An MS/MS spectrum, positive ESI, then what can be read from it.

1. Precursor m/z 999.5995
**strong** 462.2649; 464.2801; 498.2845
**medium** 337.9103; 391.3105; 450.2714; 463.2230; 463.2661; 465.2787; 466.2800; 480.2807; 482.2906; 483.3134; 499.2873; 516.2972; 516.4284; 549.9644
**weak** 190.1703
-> Composition C52H91N2O12S2+; not identified further. (p = 1.00). Elutes at 283 s.
Candidates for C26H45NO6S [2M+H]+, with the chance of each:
- Taurochenodeoxycholic acid, CC(CCC(=O)NCCS(=O)(=O)O)C1CCC2C3C(O)CC4CC(O)CCC4(C)C3CCC12C (16%)
- Taurodeoxycholic acid, CC(CCC(=O)NCCS(=O)(=O)O)C1CCC2C3CCC4CC(O)CCC4(C)C3CC(O)C12C (7%)
- CC(CCC(=O)NCC[SH](=O)=O)C1CCC2C3C(O)CC4CC(O)CCC4(C)C3CC(O)C12C (5%)
- CC(CCC(=O)NCCS(=O)(=O)O)C1CCC2C3C(O)CC4CCCCC4(C)C3CC(O)C12C (4%)
- CC(CCC(=O)C(CN)S(=O)(=O)O)C1CCC2C3C(O)CC4CC(O)CCC4(C)C3CCC12C (3%)
- none of these (65%)
Assigned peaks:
- 391.3105: C27H39N2+
- 462.2649: C29H36NO4+
- 464.2801: C29H38NO4+

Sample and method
Organism: Mus musculus
Mass spectrometer: maXis
Sample: extract: methanol-water (7:3); genotype: germ free; method: C18 reverse phase, ESI positive, maXis impact HD; material: duodenum tissue
Study: GF vs. SPF Mouse Duodenum
